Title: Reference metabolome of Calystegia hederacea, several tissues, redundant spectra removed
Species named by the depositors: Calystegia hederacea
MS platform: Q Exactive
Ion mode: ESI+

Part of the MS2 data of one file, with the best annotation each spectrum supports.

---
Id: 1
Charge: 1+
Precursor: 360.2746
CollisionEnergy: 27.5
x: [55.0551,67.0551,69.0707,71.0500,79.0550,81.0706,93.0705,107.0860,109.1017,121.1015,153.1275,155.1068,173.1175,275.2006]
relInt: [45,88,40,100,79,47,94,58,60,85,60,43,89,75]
ann: ["C4H7+","C5H7+","C5H9+","C4H7O+","C6H7+","C6H9+","C7H9+","C8H11+","C8H13+","C9H13+","C10H17O+","C9H15O2+","C9H17O3+","C18H27O2+"]
ID: Likely formula C19H34O5 ([M+NH4]+, ion C19H38NO5+). Estimated probability 0.96.

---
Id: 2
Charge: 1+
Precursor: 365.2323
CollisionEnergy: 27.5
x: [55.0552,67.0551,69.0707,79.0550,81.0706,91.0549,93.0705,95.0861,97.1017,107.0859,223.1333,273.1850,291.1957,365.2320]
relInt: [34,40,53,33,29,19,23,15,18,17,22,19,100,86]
ann: ["C4H7+","C5H7+","C5H9+","C6H7+","C6H9+","C7H7+","C7H9+","C7H11+","C7H13+","C8H11+","C13H19O3+","C18H25O2+","C18H27O3+","C21H33O5+ precursor"]
ID: Ion formula C21H33O5+; adduct and structure open. Estimated probability 0.99.

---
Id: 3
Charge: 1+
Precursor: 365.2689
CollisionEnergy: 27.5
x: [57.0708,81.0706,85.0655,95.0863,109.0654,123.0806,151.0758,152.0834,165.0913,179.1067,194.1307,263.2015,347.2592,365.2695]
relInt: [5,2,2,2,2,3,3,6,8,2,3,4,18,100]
ann: ["C4H9+","C6H9+","C5H9O+","C7H11+","C7H9O+","C8H11O+","C9H11O2+","C9H12O2+•","C10H13O2+","C11H15O2+","C12H18O2+•","C17H27O2+","C22H35O3+","C22H37O4+ precursor"]
ID: Ion formula C22H37O4+; adduct and structure open. Estimated probability 1.00.

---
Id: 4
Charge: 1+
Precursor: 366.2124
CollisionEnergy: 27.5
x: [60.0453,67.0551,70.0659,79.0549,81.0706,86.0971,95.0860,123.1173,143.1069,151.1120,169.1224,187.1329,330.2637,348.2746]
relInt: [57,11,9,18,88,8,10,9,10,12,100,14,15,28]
ann: [null,"C5H7+",null,"C6H7+","C6H9+",null,"C7H11+","C9H15+","C8H15O2+","C10H15O+","C10H17O2+","C10H19O3+",null,null]
ID: Ion formula C16H32NO8+; adduct and structure open. Estimated probability 1.00.

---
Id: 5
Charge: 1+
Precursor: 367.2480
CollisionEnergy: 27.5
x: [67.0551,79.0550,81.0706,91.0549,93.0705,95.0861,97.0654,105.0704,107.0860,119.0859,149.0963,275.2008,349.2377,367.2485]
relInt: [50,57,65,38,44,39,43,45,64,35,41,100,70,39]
ann: ["C5H7+","C6H7+","C6H9+","C7H7+","C7H9+","C7H11+","C6H9O+","C8H9+","C8H11+","C9H11+","C10H13O+","C18H27O2+","C21H33O4+","C21H35O5+ precursor"]
ID: Ion formula C21H35O5+; adduct and structure open. Estimated probability 1.00.

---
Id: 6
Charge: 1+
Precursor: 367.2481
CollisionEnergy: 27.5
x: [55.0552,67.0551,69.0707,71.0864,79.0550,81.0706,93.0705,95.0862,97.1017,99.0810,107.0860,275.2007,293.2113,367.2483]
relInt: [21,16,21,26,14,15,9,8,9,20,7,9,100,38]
ann: ["C4H7+","C5H7+","C5H9+","C5H11+","C6H7+","C6H9+","C7H9+","C7H11+","C7H13+","C6H11O+","C8H11+","C18H27O2+","C18H29O3+","C21H35O5+ precursor"]
ID: Ion formula C21H35O5+; adduct and structure open. Estimated probability 0.96.

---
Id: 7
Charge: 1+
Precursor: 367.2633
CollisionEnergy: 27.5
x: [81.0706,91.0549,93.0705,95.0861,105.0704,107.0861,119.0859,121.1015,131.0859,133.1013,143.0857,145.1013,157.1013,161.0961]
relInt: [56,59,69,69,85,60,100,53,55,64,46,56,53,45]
ann: ["C6H9+","C7H7+","C7H9+","C7H11+","C8H9+","C8H11+","C9H11+","C9H13+","C10H11+","C10H13+","C11H11+","C11H13+","C12H13+","C11H13O+"]
ID: Ion formula C25H35O2+; adduct and structure open. Estimated probability 0.99.

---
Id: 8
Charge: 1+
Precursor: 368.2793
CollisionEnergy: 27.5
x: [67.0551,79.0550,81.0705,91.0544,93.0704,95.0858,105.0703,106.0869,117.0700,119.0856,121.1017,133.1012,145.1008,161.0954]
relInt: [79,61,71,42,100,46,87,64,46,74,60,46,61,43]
ann: ["C5H7+","C6H7+","C6H9+","C7H7+","C7H9+","C7H11+","C8H9+",null,"C9H9+","C9H11+","C9H13+","C10H13+","C11H13+",null]
ID: Ion formula C21H38NO4+; adduct and structure open. Estimated probability 1.00.

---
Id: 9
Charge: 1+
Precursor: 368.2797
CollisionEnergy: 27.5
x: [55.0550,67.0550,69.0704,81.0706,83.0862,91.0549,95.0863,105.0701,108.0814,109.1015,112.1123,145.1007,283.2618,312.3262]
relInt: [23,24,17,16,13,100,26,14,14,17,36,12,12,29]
ann: ["C4H7+","C5H7+","C5H9+","C6H9+","C6H11+","C7H7+","C7H11+","C8H9+","C7H10N+","C8H13+","C7H14N+","C11H13+",null,null]
ID: Ion formula C21H38NO4+; adduct and structure open. Estimated probability 0.98.

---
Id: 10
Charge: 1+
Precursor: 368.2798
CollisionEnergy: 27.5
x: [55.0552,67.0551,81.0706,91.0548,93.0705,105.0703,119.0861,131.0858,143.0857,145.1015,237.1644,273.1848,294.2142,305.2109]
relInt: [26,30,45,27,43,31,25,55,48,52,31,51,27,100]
ann: ["C4H7+","C5H7+","C6H9+","C7H7+","C7H9+","C8H9+","C9H11+","C10H11+","C11H11+","C11H13+","C18H21+","C18H25O2+",null,"C19H29O3+"]
ID: Ion formula C21H38NO4+; adduct and structure open. Estimated probability 0.98.

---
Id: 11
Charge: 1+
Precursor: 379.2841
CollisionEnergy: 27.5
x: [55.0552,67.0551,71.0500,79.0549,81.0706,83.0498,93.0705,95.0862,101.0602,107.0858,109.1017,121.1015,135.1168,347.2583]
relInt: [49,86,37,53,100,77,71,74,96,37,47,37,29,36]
ann: ["C4H7+","C5H7+","C4H7O+","C6H7+","C6H9+","C5H7O+","C7H9+","C7H11+","C5H9O2+","C8H11+","C8H13+","C9H13+","C10H15+","C22H35O3+"]
ID: Ion formula C23H39O4+; adduct and structure open. Estimated probability 1.00.

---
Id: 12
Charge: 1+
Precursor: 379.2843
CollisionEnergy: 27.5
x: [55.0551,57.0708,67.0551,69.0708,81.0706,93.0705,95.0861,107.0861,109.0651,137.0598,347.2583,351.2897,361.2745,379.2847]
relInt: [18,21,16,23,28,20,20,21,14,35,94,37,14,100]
ann: ["C4H7+","C4H9+","C5H7+","C5H9+","C6H9+","C7H9+","C7H11+","C8H11+","C7H9O+","C8H9O2+","C22H35O3+","C22H39O3+","C23H37O3+","C23H39O4+ precursor"]
ID: Ion formula C23H39O4+; adduct and structure open. Estimated probability 0.99.
